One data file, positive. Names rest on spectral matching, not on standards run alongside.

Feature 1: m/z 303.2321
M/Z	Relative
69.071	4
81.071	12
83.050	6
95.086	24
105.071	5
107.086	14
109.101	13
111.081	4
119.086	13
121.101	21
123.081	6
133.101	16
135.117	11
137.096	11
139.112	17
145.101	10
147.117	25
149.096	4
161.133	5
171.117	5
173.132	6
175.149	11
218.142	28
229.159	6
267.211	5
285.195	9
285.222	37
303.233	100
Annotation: Composition C20H31O2+; not identified further. Energy setting: 27.5.
Assigned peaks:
69.071 = C5H9+
81.071 = C6H9+
83.050 = C5H7O+
95.086 = C7H11+
105.071 = C8H9+
107.086 = C8H11+
109.101 = C8H13+
111.081 = C7H11O+
119.086 = C9H11+
121.101 = C9H13+
123.081 = C8H11O+
133.101 = C10H13+
135.117 = C10H15+
137.096 = C9H13O+
139.112 = C9H15O+
145.101 = C11H13+
147.117 = C11H15+
149.096 = C10H13O+
161.133 = C12H17+
171.117 = C13H15+
173.132 = C13H17+
175.149 = C13H19+
229.159 = C16H21O+
267.211 = C20H27+
285.222 = C20H29O+
303.233 = precursor

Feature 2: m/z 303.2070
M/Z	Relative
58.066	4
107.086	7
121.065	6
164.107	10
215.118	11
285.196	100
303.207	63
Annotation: Ion C18H27N2O2+, likely [M+H]+ of C18H26N2O2; structure open. Energy setting: 27.5.
Assigned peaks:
58.066 = C3H8N+
107.086 = C8H11+
121.065 = C8H9O+
164.107 = C10H14NO+
215.118 = C13H15N2O+
285.196 = C18H25N2O+
303.207 = precursor

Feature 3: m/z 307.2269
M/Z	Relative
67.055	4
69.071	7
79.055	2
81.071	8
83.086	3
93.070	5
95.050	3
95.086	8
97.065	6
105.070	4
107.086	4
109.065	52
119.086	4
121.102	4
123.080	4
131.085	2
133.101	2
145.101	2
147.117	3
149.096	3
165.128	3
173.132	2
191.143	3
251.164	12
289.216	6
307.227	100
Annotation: Composition C19H31O3+; not identified further. Energy setting: 27.5.
Assigned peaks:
67.055 = C5H7+
69.071 = C5H9+
79.055 = C6H7+
81.071 = C6H9+
83.086 = C6H11+
93.070 = C7H9+
95.050 = C6H7O+
95.086 = C7H11+
97.065 = C6H9O+
105.070 = C8H9+
107.086 = C8H11+
109.065 = C7H9O+
119.086 = C9H11+
121.102 = C9H13+
123.080 = C8H11O+
131.085 = C10H11+
133.101 = C10H13+
145.101 = C11H13+
147.117 = C11H15+
149.096 = C10H13O+
165.128 = C11H17O+
173.132 = C13H17+
191.143 = C13H19O+
251.164 = C15H23O3+
289.216 = C19H29O2+
307.227 = precursor

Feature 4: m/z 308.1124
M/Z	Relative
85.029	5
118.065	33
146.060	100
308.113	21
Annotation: Composition C15H18NO6+; not identified further. Energy setting: 27.5.
Assigned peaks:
85.029 = C4H5O2+
118.065 = C8H8N+
146.060 = C9H8NO+
308.113 = precursor

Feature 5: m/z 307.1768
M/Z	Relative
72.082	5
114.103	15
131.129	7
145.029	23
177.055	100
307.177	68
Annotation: Feruloyl agmatine, C15H22N4O3, [M+H]+, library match (level 2). SMILES COc1cc(C=CC(=O)NCCCCN=C(N)N)ccc1O. Energy setting: 27.5.
Assigned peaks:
72.082 = C4H10N+
114.103 = C5H12N3+
131.129 = C5H15N4+
145.029 = C9H5O2+
177.055 = C10H9O3+ feruloyl acylium
307.177 = precursor

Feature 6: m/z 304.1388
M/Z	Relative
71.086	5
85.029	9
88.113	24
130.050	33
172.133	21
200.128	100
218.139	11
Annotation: Composition C13H22NO7+; not identified further. Energy setting: 27.5.
Assigned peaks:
71.086 = C5H11+
85.029 = C4H5O2+
88.113 = C5H14N+
130.050 = C5H8NO3+
172.133 = C9H18NO2+
200.128 = C10H18NO3+
218.139 = C10H20NO4+

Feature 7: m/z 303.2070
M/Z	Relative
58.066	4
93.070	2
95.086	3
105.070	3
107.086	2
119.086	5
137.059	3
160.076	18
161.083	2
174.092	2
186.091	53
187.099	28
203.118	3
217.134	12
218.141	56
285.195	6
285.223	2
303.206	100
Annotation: Composition C18H27N2O2+; not identified further. Energy setting: 27.5.
Assigned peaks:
58.066 = C3H8N+
93.070 = C7H9+
95.086 = C7H11+
105.070 = C8H9+
107.086 = C8H11+
119.086 = C9H11+
137.059 = C8H9O2+
160.076 = C10H10NO+
174.092 = C11H12NO+
186.091 = C12H12NO+
187.099 = C12H13NO+•
203.118 = C12H15N2O+
217.134 = C13H17N2O+
218.141 = C13H18N2O+•
303.206 = precursor

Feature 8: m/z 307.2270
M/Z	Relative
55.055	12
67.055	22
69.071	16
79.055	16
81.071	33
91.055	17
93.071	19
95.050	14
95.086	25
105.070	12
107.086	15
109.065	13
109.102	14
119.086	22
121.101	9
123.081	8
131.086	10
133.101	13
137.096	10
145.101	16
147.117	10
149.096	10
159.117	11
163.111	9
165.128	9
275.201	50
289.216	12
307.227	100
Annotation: Composition C19H31O3+; not identified further. Energy setting: 27.5.
Assigned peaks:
55.055 = C4H7+
67.055 = C5H7+
69.071 = C5H9+
79.055 = C6H7+
81.071 = C6H9+
91.055 = C7H7+
93.071 = C7H9+
95.050 = C6H7O+
95.086 = C7H11+
105.070 = C8H9+
107.086 = C8H11+
109.065 = C7H9O+
109.102 = C8H13+
119.086 = C9H11+
121.101 = C9H13+
123.081 = C8H11O+
131.086 = C10H11+
133.101 = C10H13+
137.096 = C9H13O+
145.101 = C11H13+
147.117 = C11H15+
149.096 = C10H13O+
159.117 = C12H15+
163.111 = C11H15O+
165.128 = C11H17O+
275.201 = C18H27O2+
289.216 = C19H29O2+
307.227 = precursor
Ranked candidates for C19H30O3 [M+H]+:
10% CCC=CCC1C(=O)C=CC1CCCCCCCC(=O)OC
90% other

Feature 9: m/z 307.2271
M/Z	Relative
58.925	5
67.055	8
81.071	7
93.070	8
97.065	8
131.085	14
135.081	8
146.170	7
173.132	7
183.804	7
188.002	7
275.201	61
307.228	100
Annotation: Composition C19H31O3+; not identified further. Energy setting: 27.5.
Assigned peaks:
67.055 = C5H7+
81.071 = C6H9+
93.070 = C7H9+
97.065 = C6H9O+
131.085 = C10H11+
135.081 = C9H11O+
173.132 = C13H17+
275.201 = C18H27O2+
307.228 = precursor
Ranked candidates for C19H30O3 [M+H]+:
42% CCC=CCC1C(=O)C=CC1CCCCCCCC(=O)OC
9% CCCC=CC1=C(CCCCCCCC(=O)OC)C(=O)CC1
7% CCC1=C(C=CCCCCCCCCC(=O)OC)CCC1=O
7% CCCCCCC=CC1=C(CCCCC(=O)OC)C(=O)CC1
4% CCC=CC=COC=CC=CCCCCCCCC(=O)OC
31% other

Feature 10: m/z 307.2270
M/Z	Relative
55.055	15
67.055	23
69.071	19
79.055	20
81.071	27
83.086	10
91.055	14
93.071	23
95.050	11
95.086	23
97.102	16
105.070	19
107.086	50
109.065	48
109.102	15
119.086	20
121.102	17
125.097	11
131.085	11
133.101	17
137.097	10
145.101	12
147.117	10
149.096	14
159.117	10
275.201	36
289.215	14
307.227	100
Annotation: Composition C19H31O3+; not identified further. Energy setting: 27.5.
Assigned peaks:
55.055 = C4H7+
67.055 = C5H7+
69.071 = C5H9+
79.055 = C6H7+
81.071 = C6H9+
83.086 = C6H11+
91.055 = C7H7+
93.071 = C7H9+
95.050 = C6H7O+
95.086 = C7H11+
97.102 = C7H13+
105.070 = C8H9+
107.086 = C8H11+
109.065 = C7H9O+
109.102 = C8H13+
119.086 = C9H11+
121.102 = C9H13+
125.097 = C8H13O+
131.085 = C10H11+
133.101 = C10H13+
137.097 = C9H13O+
145.101 = C11H13+
147.117 = C11H15+
149.096 = C10H13O+
159.117 = C12H15+
275.201 = C18H27O2+
307.227 = precursor
Ranked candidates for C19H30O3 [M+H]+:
10% CCC=CCC1C(=O)C=CC1CCCCCCCC(=O)OC
90% other

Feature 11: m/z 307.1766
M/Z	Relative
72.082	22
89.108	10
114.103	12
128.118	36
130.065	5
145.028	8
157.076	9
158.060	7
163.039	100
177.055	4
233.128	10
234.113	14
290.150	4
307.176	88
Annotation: Composition C15H23N4O3+; not identified further. Class: Cinnamic acids and derivatives. Energy setting: 27.5.
Assigned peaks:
72.082 = C4H10N+
89.108 = C4H13N2+
114.103 = C5H12N3+
128.118 = C6H14N3+
130.065 = C9H8N+
145.028 = C9H5O2+
157.076 = C10H9N2+
158.060 = C10H8NO+
163.039 = C9H7O3+
177.055 = C10H9O3+
233.128 = C13H17N2O2+
234.113 = C13H16NO3+
290.150 = C15H20N3O3+
307.176 = precursor

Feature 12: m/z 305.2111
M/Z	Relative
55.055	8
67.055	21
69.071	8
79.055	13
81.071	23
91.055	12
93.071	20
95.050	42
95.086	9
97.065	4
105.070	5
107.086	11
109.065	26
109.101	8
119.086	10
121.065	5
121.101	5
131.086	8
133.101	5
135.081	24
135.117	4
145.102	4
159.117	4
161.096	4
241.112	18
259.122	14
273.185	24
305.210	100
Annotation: Composition C19H29O3+; not identified further. Energy setting: 27.5.
Assigned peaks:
55.055 = C4H7+
67.055 = C5H7+
69.071 = C5H9+
79.055 = C6H7+
81.071 = C6H9+
91.055 = C7H7+
93.071 = C7H9+
95.050 = C6H7O+
95.086 = C7H11+
97.065 = C6H9O+
105.070 = C8H9+
107.086 = C8H11+
109.065 = C7H9O+
109.101 = C8H13+
119.086 = C9H11+
121.065 = C8H9O+
121.101 = C9H13+
131.086 = C10H11+
133.101 = C10H13+
135.081 = C9H11O+
135.117 = C10H15+
145.102 = C11H13+
159.117 = C12H15+
161.096 = C11H13O+
273.185 = C18H25O2+
305.210 = precursor
Ranked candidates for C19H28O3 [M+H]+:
10% CCC#CCC1C(=O)C=CC1CCCCCCCC(=O)OC
4% methyl 12-hexa-1,3-dienoxydodeca-6,9,11-trienoate, CCC=CC=COC=CC=CCC=CCCCCC(=O)OC
86% other

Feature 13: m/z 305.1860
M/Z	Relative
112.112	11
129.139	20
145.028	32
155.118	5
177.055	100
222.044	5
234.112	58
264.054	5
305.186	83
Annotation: Ion C17H25N2O3+, likely [M+H]+ of C17H24N2O3; structure open. Energy setting: 27.5.
Assigned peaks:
112.112 = C7H14N+
129.139 = C7H17N2+
145.028 = C9H5O2+
155.118 = C8H15N2O+
177.055 = C10H9O3+
234.112 = C13H16NO3+
305.186 = precursor

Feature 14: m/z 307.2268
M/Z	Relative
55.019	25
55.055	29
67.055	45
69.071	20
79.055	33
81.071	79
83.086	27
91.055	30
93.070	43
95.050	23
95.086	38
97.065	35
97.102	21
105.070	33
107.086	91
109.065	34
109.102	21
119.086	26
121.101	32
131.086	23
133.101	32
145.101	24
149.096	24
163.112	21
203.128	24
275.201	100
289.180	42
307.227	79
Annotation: Composition C19H31O3+; not identified further. Energy setting: 27.5.
Assigned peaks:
55.019 = C3H3O+
55.055 = C4H7+
67.055 = C5H7+
69.071 = C5H9+
79.055 = C6H7+
81.071 = C6H9+
83.086 = C6H11+
91.055 = C7H7+
93.070 = C7H9+
95.050 = C6H7O+
95.086 = C7H11+
97.065 = C6H9O+
97.102 = C7H13+
105.070 = C8H9+
107.086 = C8H11+
109.065 = C7H9O+
109.102 = C8H13+
119.086 = C9H11+
121.101 = C9H13+
131.086 = C10H11+
133.101 = C10H13+
145.101 = C11H13+
149.096 = C10H13O+
163.112 = C11H15O+
275.201 = C18H27O2+
307.227 = precursor
Ranked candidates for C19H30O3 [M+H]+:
10% CCC=CCC1C(=O)C=CC1CCCCCCCC(=O)OC
90% other

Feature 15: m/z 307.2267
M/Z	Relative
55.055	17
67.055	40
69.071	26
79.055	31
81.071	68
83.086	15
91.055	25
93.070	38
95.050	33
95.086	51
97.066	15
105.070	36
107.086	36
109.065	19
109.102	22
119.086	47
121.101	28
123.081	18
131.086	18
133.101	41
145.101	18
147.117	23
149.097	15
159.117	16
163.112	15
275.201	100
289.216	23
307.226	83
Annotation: Composition C19H31O3+; not identified further. Energy setting: 27.5.
Assigned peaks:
55.055 = C4H7+
67.055 = C5H7+
69.071 = C5H9+
79.055 = C6H7+
81.071 = C6H9+
83.086 = C6H11+
91.055 = C7H7+
93.070 = C7H9+
95.050 = C6H7O+
95.086 = C7H11+
97.066 = C6H9O+
105.070 = C8H9+
107.086 = C8H11+
109.065 = C7H9O+
109.102 = C8H13+
119.086 = C9H11+
121.101 = C9H13+
123.081 = C8H11O+
131.086 = C10H11+
133.101 = C10H13+
145.101 = C11H13+
147.117 = C11H15+
149.097 = C10H13O+
159.117 = C12H15+
163.112 = C11H15O+
275.201 = C18H27O2+
289.216 = C19H29O2+
307.226 = precursor
Ranked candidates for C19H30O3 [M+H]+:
10% CCC=CCC1C(=O)C=CC1CCCCCCCC(=O)OC
90% other

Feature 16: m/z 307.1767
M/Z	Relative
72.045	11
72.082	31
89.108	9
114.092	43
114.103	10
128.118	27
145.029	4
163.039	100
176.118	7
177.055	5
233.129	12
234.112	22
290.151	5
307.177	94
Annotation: Ion C15H23N4O3+, likely [M+H]+ of C15H22N4O3; structure open. Energy setting: 27.5.
Assigned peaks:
72.045 = C3H6NO+
72.082 = C4H10N+
89.108 = C4H13N2+
114.092 = C6H12NO+
114.103 = C5H12N3+
128.118 = C6H14N3+
145.029 = C9H5O2+
163.039 = C9H7O3+
176.118 = C10H14N3+
177.055 = C10H9O3+
233.129 = C13H17N2O2+
234.112 = C13H16NO3+
290.151 = C15H20N3O3+
307.177 = precursor
Ranked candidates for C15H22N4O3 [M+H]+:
15% CNC(=N)NCCCCNC(=O)C=Cc1ccc(O)c(O)c1 (in silico)
85% other

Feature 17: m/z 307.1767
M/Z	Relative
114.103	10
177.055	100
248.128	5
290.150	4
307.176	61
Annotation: Level 2: Feruloyl agmatine | C15H22N4O3 | [M+H]+ | COc1cc(C=CC(=O)NCCCCN=C(N)N)ccc1O Isomers are not excluded. Energy setting: 27.5.
Assigned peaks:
114.103 = C5H12N3+
177.055 = C10H9O3+ feruloyl acylium
307.176 = precursor

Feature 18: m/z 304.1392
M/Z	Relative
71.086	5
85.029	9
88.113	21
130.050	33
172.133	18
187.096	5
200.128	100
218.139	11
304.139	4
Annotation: Composition C13H22NO7+; not identified further. Energy setting: 27.5.
Assigned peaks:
71.086 = C5H11+
85.029 = C4H5O2+
88.113 = C5H14N+
130.050 = C5H8NO3+
172.133 = C9H18NO2+
200.128 = C10H18NO3+
218.139 = C10H20NO4+
304.139 = precursor

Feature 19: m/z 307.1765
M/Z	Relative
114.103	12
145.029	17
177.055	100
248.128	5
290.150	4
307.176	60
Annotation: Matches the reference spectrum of Feruloyl agmatine. Formula C15H22N4O3, ion [M+H]+, structure COc1cc(C=CC(=O)NCCCCN=C(N)N)ccc1O. Energy setting: 27.5.
Assigned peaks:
114.103 = C5H12N3+
145.029 = C9H5O2+
177.055 = C10H9O3+ feruloyl acylium
307.176 = precursor

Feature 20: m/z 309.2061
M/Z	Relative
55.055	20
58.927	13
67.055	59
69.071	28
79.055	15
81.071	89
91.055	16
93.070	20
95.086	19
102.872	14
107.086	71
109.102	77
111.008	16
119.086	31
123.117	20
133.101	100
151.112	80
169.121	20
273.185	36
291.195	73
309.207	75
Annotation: Composition C18H29O4+; not identified further. Energy setting: 27.5.
Assigned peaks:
55.055 = C4H7+
67.055 = C5H7+
69.071 = C5H9+
79.055 = C6H7+
81.071 = C6H9+
91.055 = C7H7+
93.070 = C7H9+
95.086 = C7H11+
107.086 = C8H11+
109.102 = C8H13+
111.008 = C5H3O3+
119.086 = C9H11+
123.117 = C9H15+
133.101 = C10H13+
151.112 = C10H15O+
273.185 = C18H25O2+
291.195 = C18H27O3+
309.207 = precursor

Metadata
Species named by the depositors: Selaginella moellendorffii
Mass spectrometer: Q Exactive
Title: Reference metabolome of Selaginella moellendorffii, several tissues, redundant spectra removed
